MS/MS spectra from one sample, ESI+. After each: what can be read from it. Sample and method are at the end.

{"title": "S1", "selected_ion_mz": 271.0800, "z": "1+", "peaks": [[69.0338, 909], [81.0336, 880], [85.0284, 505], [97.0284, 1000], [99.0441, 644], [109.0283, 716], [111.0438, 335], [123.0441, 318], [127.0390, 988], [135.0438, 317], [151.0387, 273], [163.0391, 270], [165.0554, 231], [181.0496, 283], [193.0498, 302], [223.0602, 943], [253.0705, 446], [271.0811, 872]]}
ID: Ion formula C12H15O7+; adduct and structure open. (p = 0.99). It comes off at 20 s.
Annotated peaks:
69.0338 = C4H5O+
81.0336 = C5H5O+
85.0284 = C4H5O2+
97.0284 = C5H5O2+
99.0441 = C5H7O2+
109.0283 = C6H5O2+
111.0438 = C6H7O2+
123.0441 = C7H7O2+
127.0390 = C6H7O3+
135.0438 = C8H7O2+
151.0387 = C8H7O3+
163.0391 = C9H7O3+
165.0554 = C9H9O3+
181.0496 = C9H9O4+ loss of C3H6O3
193.0498 = C10H9O4+ loss of C2H6O3
223.0602 = C11H11O5+ loss of CH4O2
253.0705 = C12H13O6+ loss of H2O
271.0811 = precursor

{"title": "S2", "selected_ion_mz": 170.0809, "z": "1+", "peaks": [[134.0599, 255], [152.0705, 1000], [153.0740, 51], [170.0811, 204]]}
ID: pyridoxine, Cc1ncc(CO)c(CO)c1O; C8H11NO3, [M+H]+. No standard was run. (p = 0.90). It comes off at 20 s.
Annotated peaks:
134.0599 = C8H8NO+ loss of 2 H2O
152.0705 = C8H10NO2+ loss of H2O
170.0811 = precursor
Ranked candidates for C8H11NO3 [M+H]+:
pyridoxine, Cc1ncc(CO)c(CO)c1O: 0.90
not listed: 0.10

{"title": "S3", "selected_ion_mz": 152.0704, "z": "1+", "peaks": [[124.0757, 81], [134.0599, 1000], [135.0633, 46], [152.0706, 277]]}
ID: Ion formula C8H10NO2+; adduct and structure open. (p = 1.00). It comes off at 21 s.
Annotated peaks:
124.0757 = C7H10NO+ loss of CO
134.0599 = C8H8NO+ loss of H2O
152.0706 = precursor

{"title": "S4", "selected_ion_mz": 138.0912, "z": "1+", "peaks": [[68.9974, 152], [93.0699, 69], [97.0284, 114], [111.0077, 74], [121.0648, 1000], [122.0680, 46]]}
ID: Ion formula C8H12NO+; adduct and structure open. Likely class: Benzene and substituted derivatives. (p = 1.00). It comes off at 22 s.
Annotated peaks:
93.0699 = C7H9+ loss of CH3NO
121.0648 = C8H9O+ loss of NH3

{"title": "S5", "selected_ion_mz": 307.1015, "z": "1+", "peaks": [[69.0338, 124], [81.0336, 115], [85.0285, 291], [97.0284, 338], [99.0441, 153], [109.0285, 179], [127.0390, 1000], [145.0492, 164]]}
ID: Ion formula C12H19O9+; adduct and structure open. (p = 1.00). It comes off at 22 s.
Annotated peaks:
69.0338 = C4H5O+
81.0336 = C5H5O+
85.0285 = C4H5O2+
97.0284 = C5H5O2+
99.0441 = C5H7O2+
109.0285 = C6H5O2+
127.0390 = C6H7O3+
145.0492 = C6H9O4+

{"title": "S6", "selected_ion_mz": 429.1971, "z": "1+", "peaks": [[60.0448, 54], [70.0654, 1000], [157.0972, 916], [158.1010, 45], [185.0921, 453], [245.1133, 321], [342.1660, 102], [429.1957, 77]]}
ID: Ion C18H29N4O8+, likely [M+H]+ of C18H28N4O8; structure open. (p = 0.94). It comes off at 25 s.
Annotated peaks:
60.0448 = C2H6NO+
70.0654 = C4H8N+
157.0972 = C7H13N2O2+
185.0921 = C8H13N2O3+
245.1133 = C10H17N2O5+
342.1660 = C15H24N3O6+ loss of C3H5NO2
429.1957 = precursor
Ranked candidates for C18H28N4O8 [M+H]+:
NC(CO)C(=O)N1CCCC1C(=O)N1CCCC1C(=O)NC(CCC(=O)O)C(=O)O (in silico): 0.07
NC(CO)C(=O)N1CCCC1C(=O)NC(CCC(=O)O)C(=O)N1CCCC1C(=O)O (in silico): 0.04
not listed: 0.89

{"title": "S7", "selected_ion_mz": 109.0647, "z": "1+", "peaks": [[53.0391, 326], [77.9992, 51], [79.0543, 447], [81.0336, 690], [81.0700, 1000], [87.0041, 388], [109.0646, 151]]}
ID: Ion C7H9O+, likely [M+H]+ of C7H8O; structure open. (p = 0.94). It comes off at 145 s.
Annotated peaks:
53.0391 = C4H5+ loss of C3H4O
79.0543 = C6H7+ loss of CH2O
81.0336 = C5H5O+ loss of C2H4
81.0700 = C6H9+ loss of CO
109.0646 = precursor
Ranked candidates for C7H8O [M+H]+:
2-Allylfuran, C=CCc1ccco1: 0.06
3-prop-2-enylfuran, C=CCc1ccoc1: 0.04
not listed: 0.90

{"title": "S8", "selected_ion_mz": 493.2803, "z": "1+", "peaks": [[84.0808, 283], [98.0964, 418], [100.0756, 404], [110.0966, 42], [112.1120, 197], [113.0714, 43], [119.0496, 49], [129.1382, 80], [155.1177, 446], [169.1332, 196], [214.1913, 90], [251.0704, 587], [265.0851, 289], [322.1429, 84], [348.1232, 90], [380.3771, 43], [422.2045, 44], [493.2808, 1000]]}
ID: Ion C28H37N4O4+, likely [M+H]+ of C28H36N4O4; structure open. (p = 0.96). It comes off at 146 s.
Annotated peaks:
84.0808 = C5H10N+
98.0964 = C6H12N+
100.0756 = C5H10NO+
110.0966 = C7H12N+
112.1120 = C7H14N+
113.0714 = C5H9N2O+
119.0496 = C8H7O+
129.1382 = C7H17N2+
155.1177 = C8H15N2O+
169.1332 = C9H17N2O+
214.1913 = C11H24N3O+
251.0704 = C16H11O3+
265.0851 = C17H13O3+
322.1429 = C20H20NO3+
348.1232 = C21H18NO4+
493.2808 = precursor
Ranked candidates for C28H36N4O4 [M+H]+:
O=C1C2c3cc(ccc3OC2c2ccc(O)cc2)C2CC(O)=NCCCN1CCCCNCCCN2: 0.28
O=C1CC2NCCCNCCCCN(CCCN1)C(=O)C=Cc1ccc(O)c(c1)Oc1ccc2cc1: 0.17
O=C1CC2NCCCCNCCCN(CCCN1)C(=O)C1c3cc2ccc3OC1c1ccc(O)cc1: 0.05
O=C1CC2NCCCNCCCCN(CCCN1)C(=O)C1c3c(cccc32)OC1c1ccc(O)cc1: 0.04
not listed: 0.46

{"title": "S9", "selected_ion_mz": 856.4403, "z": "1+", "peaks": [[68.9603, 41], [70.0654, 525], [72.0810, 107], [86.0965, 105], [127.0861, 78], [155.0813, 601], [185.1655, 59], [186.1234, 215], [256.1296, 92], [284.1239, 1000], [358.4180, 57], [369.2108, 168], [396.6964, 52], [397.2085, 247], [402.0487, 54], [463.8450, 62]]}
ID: Ion C37H62N9O14+, likely [M+H]+ of C37H61N9O14; structure open. (p = 0.95). It comes off at 162 s.
Annotated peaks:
70.0654 = C4H8N+
72.0810 = C4H10N+
86.0965 = C5H12N+
127.0861 = C6H11N2O+
155.0813 = C7H11N2O2+
185.1655 = C10H21N2O+
186.1234 = C8H16N3O2+
284.1239 = C12H18N3O5+

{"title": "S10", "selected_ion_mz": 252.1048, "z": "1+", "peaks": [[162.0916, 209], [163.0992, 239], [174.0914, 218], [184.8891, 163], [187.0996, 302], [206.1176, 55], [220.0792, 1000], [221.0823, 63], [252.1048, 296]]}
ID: Best ion formula, uncertain: C13H18NO2S+. (p = 0.51). It comes off at 346 s.
Annotated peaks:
162.0916 = C10H12NO+ loss of C3H6OS
163.0992 = C10H13NO+•
174.0914 = C11H12NO+ loss of C2H6OS
187.0996 = C12H13NO+•
206.1176 = C12H16NO2+ loss of CH2S
220.0792 = C12H14NOS+ loss of CH4O
252.1048 = precursor

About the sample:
Acquired on: Q Exactive
Preparation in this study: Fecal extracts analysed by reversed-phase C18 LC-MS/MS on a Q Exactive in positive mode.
Run type: medium control
Dataset: ONR Primary - Rat - fecal
